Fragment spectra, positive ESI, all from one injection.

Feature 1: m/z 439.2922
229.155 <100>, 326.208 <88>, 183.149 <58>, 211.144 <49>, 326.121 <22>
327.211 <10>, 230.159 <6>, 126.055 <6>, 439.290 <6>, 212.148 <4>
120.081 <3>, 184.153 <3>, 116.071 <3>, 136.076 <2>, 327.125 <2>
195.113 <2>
C22H39N4O5+; most likely C22H38N4O5 as [M+H]+. No structure assigned. Class: Polypeptides. Estimated probability 0.99. It comes off at 185 s.
Assigned peaks: 439.290 = C22H39N4O5+ precursor; 326.208 = C16H28N3O4+ loss of C6H11NO; 229.155 = C11H21N2O3+; 211.144 = C11H19N2O2+; 183.149 = C10H19N2O+; 126.055 = C6H8NO2+
Chance of each structure for C22H38N4O5 [M+H]+: CC(C)CC(N)C(=O)N1CCCC1C(=O)N1CCCC1C(=O)NC(CC(C)C)C(=O)O (9%); CCC(C)C(N)C(=O)N1CCCC1C(=O)N1CCCC1C(=O)NC(CC(C)C)C(=O)O (in silico) (7%); CCC(C)C(NC(=O)C1CCCN1C(=O)C1CCCN1C(=O)C(N)CC(C)C)C(=O)O (in silico) (4%); CCC(C)C(N)C(=O)N1CCCC1C(=O)N1CCCC1C(=O)NC(C(=O)O)C(C)CC (in silico) (4%); other (76%)

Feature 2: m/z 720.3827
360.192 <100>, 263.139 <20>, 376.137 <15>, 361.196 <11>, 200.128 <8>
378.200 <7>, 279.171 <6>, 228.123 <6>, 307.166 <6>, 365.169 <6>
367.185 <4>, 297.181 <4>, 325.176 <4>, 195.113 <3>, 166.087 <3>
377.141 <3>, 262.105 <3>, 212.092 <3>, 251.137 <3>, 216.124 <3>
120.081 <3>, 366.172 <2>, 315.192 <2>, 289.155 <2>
No annotation. It comes off at 188 s.

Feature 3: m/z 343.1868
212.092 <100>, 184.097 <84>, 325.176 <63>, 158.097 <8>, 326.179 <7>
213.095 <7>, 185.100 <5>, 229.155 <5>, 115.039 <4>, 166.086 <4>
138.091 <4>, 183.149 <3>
C16H27N2O6+; most likely C16H26N2O6 as [M+H]+. No structure assigned. Estimated probability 0.99. It comes off at 188 s.
Assigned peaks: 325.176 = C16H25N2O5+ loss of H2O; 229.155 = C11H21N2O3+ loss of C5H6O3; 212.092 = C10H14NO4+ loss of C6H13NO2; 184.097 = C9H14NO3+ loss of C7H13NO3; 166.086 = C9H12NO2+ loss of C7H15NO4; 158.097 = C11H12N+ loss of C5H15NO6; 115.039 = C5H7O3+
Chance of each structure for C16H26N2O6 [M+H]+: CCC(C)C(NC(=O)C1CCCN1C(=O)CCCC(=O)O)C(=O)O (in silico) (7%); CC(C)CC(NC(=O)C1CCCN1C(=O)CCCC(=O)O)C(=O)O (in silico) (5%); other (88%)

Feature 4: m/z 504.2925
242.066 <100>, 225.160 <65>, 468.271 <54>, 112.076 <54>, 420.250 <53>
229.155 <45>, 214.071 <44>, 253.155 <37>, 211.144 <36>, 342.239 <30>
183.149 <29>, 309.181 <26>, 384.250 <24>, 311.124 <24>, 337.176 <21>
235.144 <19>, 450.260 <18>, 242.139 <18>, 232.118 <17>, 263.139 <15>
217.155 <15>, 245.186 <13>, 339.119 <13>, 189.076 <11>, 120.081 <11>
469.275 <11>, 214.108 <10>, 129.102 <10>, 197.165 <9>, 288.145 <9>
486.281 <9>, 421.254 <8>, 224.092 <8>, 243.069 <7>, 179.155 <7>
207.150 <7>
C23H42N3O9+; most likely C23H41N3O9 as [M+H]+. No structure assigned. Estimated probability 0.92. It comes off at 189 s.
Assigned peaks: 486.281 = C23H40N3O8+ loss of H2O; 468.271 = C23H38N3O7+ loss of 2 H2O; 450.260 = C23H36N3O6+ loss of 3 H2O; 420.250 = C22H34N3O5+ loss of CH8O4; 384.250 = C19H34N3O5+ loss of C4H8O4; 342.239 = C17H32N3O4+ loss of C6H10O5; 309.181 = C16H25N2O4+ loss of C7H17NO5; 288.145 = C13H22NO6+; 263.139 = C14H19N2O3+; 253.155 = C13H21N2O3+; 245.186 = C12H25N2O3+; 242.139 = C12H20NO4+; 242.066 = C10H12NO6+; 235.144 = C13H19N2O2+; 232.118 = C10H18NO5+; 229.155 = C11H21N2O3+; 225.160 = C12H21N2O2+; 224.092 = C11H14NO4+; 217.155 = C10H21N2O3+; 214.108 = C10H16NO4+; 214.071 = C9H12NO5+; 211.144 = C11H19N2O2+; 207.150 = C12H19N2O+; 197.165 = C11H21N2O+; 189.076 = C8H13O5+; 183.149 = C10H19N2O+; 179.155 = C11H19N2+; 112.076 = C6H10NO+

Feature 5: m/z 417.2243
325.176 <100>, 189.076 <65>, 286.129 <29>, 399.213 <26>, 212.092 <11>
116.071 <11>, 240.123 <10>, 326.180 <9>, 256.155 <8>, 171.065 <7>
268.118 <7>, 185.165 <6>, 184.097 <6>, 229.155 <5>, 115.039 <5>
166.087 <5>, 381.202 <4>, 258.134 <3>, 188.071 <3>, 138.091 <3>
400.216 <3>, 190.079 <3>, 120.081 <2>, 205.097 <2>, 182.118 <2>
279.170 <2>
C19H33N2O8+; most likely C19H32N2O8 as [M+H]+. No structure assigned. Estimated probability 1.00. It comes off at 190 s.
Assigned peaks: 399.213 = C19H31N2O7+ loss of H2O; 325.176 = C16H25N2O5+ loss of C3H8O3; 286.129 = C13H20NO6+ loss of C6H13NO2; 268.118 = C13H18NO5+ loss of C6H15NO3; 256.155 = C13H22NO4+ loss of C6H11NO4; 240.123 = C12H18NO4+ loss of C7H15NO4; 229.155 = C11H21N2O3+ loss of C8H12O5; 212.092 = C10H14NO4+; 189.076 = C8H13O5+; 185.165 = C10H21N2O+; 184.097 = C9H14NO3+; 171.065 = C8H11O4+; 166.087 = C9H12NO2+; 116.071 = C5H10NO2+; 115.039 = C5H7O3+

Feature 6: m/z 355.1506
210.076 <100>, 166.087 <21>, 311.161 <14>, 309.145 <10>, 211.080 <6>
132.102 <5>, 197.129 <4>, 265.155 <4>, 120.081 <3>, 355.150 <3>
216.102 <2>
C16H23N2O7+; most likely C16H22N2O7 as [M+H]+. No structure assigned. Estimated probability 0.93. It comes off at 193 s.
Assigned peaks: 355.150 = C16H23N2O7+ precursor; 311.161 = C15H23N2O5+ loss of CO2; 309.145 = C15H21N2O5+ loss of CH2O2; 210.076 = C10H12NO4+ loss of C6H11NO3; 166.087 = C9H12NO2+ loss of C7H11NO5; 132.102 = C6H14NO2+

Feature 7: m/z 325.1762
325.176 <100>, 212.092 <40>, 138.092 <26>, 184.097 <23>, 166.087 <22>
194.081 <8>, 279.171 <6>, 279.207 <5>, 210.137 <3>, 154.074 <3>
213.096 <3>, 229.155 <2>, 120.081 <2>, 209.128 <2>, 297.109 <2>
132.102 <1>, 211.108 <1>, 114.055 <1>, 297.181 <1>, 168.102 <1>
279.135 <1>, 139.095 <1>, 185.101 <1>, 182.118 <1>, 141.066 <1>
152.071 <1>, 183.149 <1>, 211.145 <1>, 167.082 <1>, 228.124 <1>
Ion formula probably C16H25N2O5+. Estimated probability 0.76. It comes off at 193 s.
Assigned peaks: 325.176 = C16H25N2O5+ precursor; 279.171 = C15H23N2O3+ loss of CH2O2; 229.155 = C11H21N2O3+ loss of C5H4O2; 212.092 = C10H14NO4+ loss of C6H11NO; 209.128 = C11H17N2O2+ loss of C5H8O3; 194.081 = C10H12NO3+ loss of C6H13NO2; 184.097 = C9H14NO3+ loss of C7H11NO2; 166.087 = C9H12NO2+ loss of C7H13NO3; 138.092 = C8H12NO+ loss of C8H13NO4

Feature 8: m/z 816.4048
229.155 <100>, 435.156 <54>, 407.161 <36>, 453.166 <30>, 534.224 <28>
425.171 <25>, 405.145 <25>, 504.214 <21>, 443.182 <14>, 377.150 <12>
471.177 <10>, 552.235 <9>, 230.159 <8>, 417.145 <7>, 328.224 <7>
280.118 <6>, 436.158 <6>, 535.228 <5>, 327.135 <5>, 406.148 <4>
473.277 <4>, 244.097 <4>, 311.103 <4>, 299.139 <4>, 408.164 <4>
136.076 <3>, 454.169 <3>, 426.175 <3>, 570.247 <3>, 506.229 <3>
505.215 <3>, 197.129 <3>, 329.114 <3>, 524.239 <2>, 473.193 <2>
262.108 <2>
Unassigned. It comes off at 196 s.

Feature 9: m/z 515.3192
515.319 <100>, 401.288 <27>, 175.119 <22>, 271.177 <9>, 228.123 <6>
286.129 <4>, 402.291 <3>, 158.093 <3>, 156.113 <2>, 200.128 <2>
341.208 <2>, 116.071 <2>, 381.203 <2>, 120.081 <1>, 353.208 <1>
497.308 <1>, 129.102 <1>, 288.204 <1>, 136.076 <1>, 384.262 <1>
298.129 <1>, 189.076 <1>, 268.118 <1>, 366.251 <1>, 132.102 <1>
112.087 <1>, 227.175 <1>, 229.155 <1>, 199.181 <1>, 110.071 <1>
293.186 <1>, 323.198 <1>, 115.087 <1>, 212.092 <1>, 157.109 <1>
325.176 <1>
C23H43N6O7+; most likely C23H42N6O7 as [M+H]+. No structure assigned. Estimated probability 0.92. It comes off at 196 s.
Assigned peaks: 515.319 = C23H43N6O7+ precursor; 497.308 = C23H41N6O6+ loss of H2O; 401.288 = C18H37N6O4+ loss of C5H6O3; 384.262 = C18H34N5O4+ loss of C5H9NO3; 381.203 = C19H29N2O6+ loss of C4H14N4O; 353.208 = C18H29N2O5+ loss of C5H14N4O2; 341.208 = C17H29N2O5+ loss of C6H14N4O2; 298.129 = C14H20NO6+; 288.204 = C12H26N5O3+; 286.129 = C13H20NO6+; 271.177 = C12H23N4O3+; 228.123 = C11H18NO4+; 200.128 = C10H18NO3+; 175.119 = C6H15N4O2+; 158.093 = C6H12N3O2+; 156.113 = C7H14N3O+; 116.071 = C5H10NO2+

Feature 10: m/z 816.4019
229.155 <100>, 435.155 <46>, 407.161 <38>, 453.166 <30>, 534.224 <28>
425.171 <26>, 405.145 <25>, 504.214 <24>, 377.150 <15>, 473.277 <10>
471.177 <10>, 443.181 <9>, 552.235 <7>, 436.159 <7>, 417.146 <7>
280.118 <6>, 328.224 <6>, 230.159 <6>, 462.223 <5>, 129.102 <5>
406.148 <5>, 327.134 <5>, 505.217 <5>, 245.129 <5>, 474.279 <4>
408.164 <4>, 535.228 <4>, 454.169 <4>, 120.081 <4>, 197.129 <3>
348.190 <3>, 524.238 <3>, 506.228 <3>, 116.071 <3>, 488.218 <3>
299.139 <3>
Unassigned. It comes off at 197 s.

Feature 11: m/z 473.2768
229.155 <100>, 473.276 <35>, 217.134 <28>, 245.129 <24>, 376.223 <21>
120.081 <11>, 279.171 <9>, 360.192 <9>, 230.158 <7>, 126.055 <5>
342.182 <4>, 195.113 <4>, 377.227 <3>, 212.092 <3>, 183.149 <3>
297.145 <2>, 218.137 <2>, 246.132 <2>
C25H37N4O5+; most likely C25H36N4O5 as [M+H]+. No structure assigned. Estimated probability 0.98. It comes off at 197 s.
Assigned peaks: 473.276 = C25H37N4O5+ precursor; 376.223 = C20H30N3O4+ loss of C5H7NO; 360.192 = C19H26N3O4+ loss of C6H11NO; 342.182 = C19H24N3O3+ loss of C6H13NO2; 279.171 = C15H23N2O3+ loss of C10H14N2O2; 245.129 = C14H17N2O2+; 229.155 = C11H21N2O3+; 217.134 = C13H17N2O+; 195.113 = C10H15N2O2+; 126.055 = C6H8NO2+
Chance of each structure for C25H36N4O5 [M+H]+: CCC(C)C(NC(=O)C1CCCN1C(=O)C(Cc1ccccc1)NC(=O)C1CCCN1)C(=O)O (in silico) (19%); CC(C)CC(NC(=O)C1CCCN1C(=O)C(Cc1ccccc1)NC(=O)C1CCCN1)C(=O)O (in silico) (3%); other (78%)

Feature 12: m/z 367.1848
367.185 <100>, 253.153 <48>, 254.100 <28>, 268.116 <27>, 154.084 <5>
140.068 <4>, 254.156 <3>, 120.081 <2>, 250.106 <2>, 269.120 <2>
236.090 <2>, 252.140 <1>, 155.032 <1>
C16H28N2NaO6+; most likely C16H28N2O6 as [M+Na]+. No structure assigned. Estimated probability 1.00. It comes off at 201 s.
Assigned peaks: 367.185 = C16H28N2NaO6+ precursor; 268.116 = C11H19NNaO5+ loss of C5H9NO; 254.100 = C10H17NNaO5+ loss of C6H11NO; 253.153 = C11H22N2NaO3+ loss of C5H6O3; 154.084 = C6H13NNaO2+; 140.068 = C5H11NNaO2+
Chance of each structure for C16H28N2O6 [M+Na]+: CC(C)CC(NC(=O)CCCC(=O)O)C(=O)NC(C(=O)O)C(C)C (in silico) (7%); CC(C)CC(NC(=O)C(NC(=O)CCCC(=O)O)C(C)C)C(=O)O (in silico) (3%); other (90%)

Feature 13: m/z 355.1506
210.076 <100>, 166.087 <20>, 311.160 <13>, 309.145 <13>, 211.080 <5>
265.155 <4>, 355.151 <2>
C16H23N2O7+; most likely C16H22N2O7 as [M+H]+. No structure assigned. Estimated probability 0.93. It comes off at 201 s.
Assigned peaks: 355.151 = C16H23N2O7+ precursor; 311.160 = C15H23N2O5+ loss of CO2; 309.145 = C15H21N2O5+ loss of CH2O2; 265.155 = C14H21N2O3+ loss of C2H2O4; 210.076 = C10H12NO4+ loss of C6H11NO3; 166.087 = C9H12NO2+ loss of C7H11NO5

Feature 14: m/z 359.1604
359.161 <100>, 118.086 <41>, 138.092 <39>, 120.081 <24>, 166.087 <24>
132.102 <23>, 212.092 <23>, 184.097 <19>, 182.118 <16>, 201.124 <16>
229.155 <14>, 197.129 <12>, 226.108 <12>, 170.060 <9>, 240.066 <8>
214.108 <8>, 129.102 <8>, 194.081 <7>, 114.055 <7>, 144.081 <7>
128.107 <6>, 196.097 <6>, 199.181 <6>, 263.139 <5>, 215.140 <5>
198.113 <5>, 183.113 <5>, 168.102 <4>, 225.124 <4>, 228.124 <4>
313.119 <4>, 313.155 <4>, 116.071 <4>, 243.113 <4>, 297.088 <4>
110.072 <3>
Ion formula probably C19H23N2O5+. Estimated probability 0.67. It comes off at 204 s.
Assigned peaks: 359.161 = C19H23N2O5+ precursor; 313.155 = C18H21N2O3+ loss of CH2O2; 313.119 = C17H17N2O4+ loss of C2H6O; 297.088 = C16H13N2O4+ loss of C3H10O; 263.139 = C14H19N2O3+ loss of C5H4O2; 243.113 = C14H15N2O2+ loss of C5H8O3; 240.066 = C14H10NO3+ loss of C5H13NO2; 228.124 = C11H18NO4+ loss of C8H5NO; 226.108 = C11H16NO4+ loss of C8H7NO; 225.124 = C11H17N2O3+ loss of C8H6O2; 214.108 = C10H16NO4+ loss of C9H7NO; 212.092 = C10H14NO4+ loss of C9H9NO; 201.124 = C9H17N2O3+ loss of C10H6O2; 198.113 = C10H16NO3+ loss of C9H7NO2; 197.129 = C10H17N2O2+ loss of C9H6O3; 196.097 = C10H14NO3+ loss of C9H9NO2; 194.081 = C10H12NO3+ loss of C9H11NO2; 184.097 = C9H14NO3+ loss of C10H9NO2; 183.113 = C9H15N2O2+ loss of C10H8O3; 182.118 = C10H16NO2+ loss of C9H7NO3; 170.060 = C11H8NO+ loss of C8H15NO4; 168.102 = C9H14NO2+ loss of C10H9NO3; 166.087 = C9H12NO2+ loss of C10H11NO3; 144.081 = C10H10N+; 138.092 = C8H12NO+; 132.102 = C6H14NO2+; 128.107 = C7H14NO+; 118.086 = C5H12NO2+; 116.071 = C5H10NO2+; 114.055 = C5H8NO2+

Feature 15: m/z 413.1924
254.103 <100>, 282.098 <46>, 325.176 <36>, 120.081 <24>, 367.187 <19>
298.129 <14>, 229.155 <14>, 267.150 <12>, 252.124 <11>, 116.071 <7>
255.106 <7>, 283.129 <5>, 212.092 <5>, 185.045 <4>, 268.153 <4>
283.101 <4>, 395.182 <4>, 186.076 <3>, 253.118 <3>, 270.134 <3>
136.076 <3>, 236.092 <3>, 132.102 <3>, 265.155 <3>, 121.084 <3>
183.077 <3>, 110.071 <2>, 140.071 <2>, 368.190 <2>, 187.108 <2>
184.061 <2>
C19H29N2O8+; most likely C19H28N2O8 as [M+H]+. No structure assigned. Estimated probability 0.77. It comes off at 205 s.
Assigned peaks: 367.187 = C18H27N2O6+ loss of CH2O2; 325.176 = C16H25N2O5+ loss of C3H4O3; 298.129 = C14H20NO6+ loss of C5H9NO2; 283.129 = C13H19N2O5+ loss of C6H10O3; 282.098 = C13H16NO6+ loss of C6H13NO2; 267.150 = C17H19N2O+ loss of C2H10O7; 254.103 = C12H16NO5+ loss of C7H13NO3; 252.124 = C13H18NO4+ loss of C6H11NO4; 229.155 = C11H21N2O3+ loss of C8H8O5; 212.092 = C10H14NO4+; 185.045 = C8H9O5+; 116.071 = C5H10NO2+

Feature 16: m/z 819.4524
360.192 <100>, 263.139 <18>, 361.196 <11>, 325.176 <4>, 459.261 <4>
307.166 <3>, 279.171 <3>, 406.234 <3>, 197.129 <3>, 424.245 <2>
Unassigned. It comes off at 206 s.

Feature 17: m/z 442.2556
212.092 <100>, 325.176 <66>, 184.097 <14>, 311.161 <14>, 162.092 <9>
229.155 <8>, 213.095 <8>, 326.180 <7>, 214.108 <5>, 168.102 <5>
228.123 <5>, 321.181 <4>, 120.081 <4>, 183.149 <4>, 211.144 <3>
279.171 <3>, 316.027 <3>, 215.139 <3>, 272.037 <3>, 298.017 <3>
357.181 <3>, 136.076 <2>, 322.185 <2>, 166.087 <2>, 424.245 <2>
C21H36N3O7+; most likely C21H35N3O7 as [M+H]+. No structure assigned. Estimated probability 0.91. It comes off at 207 s.
Assigned peaks: 325.176 = C16H25N2O5+ loss of C5H11NO2; 321.181 = C17H25N2O4+ loss of C4H11NO3; 311.161 = C15H23N2O5+ loss of C6H13NO2; 229.155 = C11H21N2O3+; 228.123 = C11H18NO4+; 214.108 = C10H16NO4+; 212.092 = C10H14NO4+; 184.097 = C9H14NO3+; 168.102 = C9H14NO2+; 162.092 = C10H12NO+

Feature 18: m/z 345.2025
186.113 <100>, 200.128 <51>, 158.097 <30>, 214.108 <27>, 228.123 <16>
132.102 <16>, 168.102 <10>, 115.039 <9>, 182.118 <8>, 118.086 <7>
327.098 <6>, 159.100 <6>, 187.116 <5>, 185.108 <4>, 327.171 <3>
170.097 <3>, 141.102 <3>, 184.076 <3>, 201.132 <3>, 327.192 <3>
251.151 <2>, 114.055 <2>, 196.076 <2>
C16H29N2O6+; most likely C16H28N2O6 as [M+H]+. No structure assigned. Estimated probability 0.99. It comes off at 208 s.
Assigned peaks: 228.123 = C11H18NO4+ loss of C5H11NO2; 214.108 = C10H16NO4+ loss of C6H13NO2; 200.128 = C10H18NO3+ loss of C6H11NO3; 186.113 = C9H16NO3+ loss of C7H13NO3; 182.118 = C10H16NO2+ loss of C6H13NO4; 168.102 = C9H14NO2+ loss of C7H15NO4; 158.097 = C11H12N+ loss of C5H17NO6; 132.102 = C6H14NO2+; 118.086 = C5H12NO2+; 115.039 = C5H7O3+

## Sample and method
Organism or sample type: Rhizobacter sp. OV335
Instrument: Q Exactive
This injection: method: C18 reverse phase, positive mode, Q Exactive; extract: methanol-water (1:1); strain: Rhizobacter sp. OV335; medium: R2A; material: culture supernatant
Study: Populus trees 153 microbial isolates
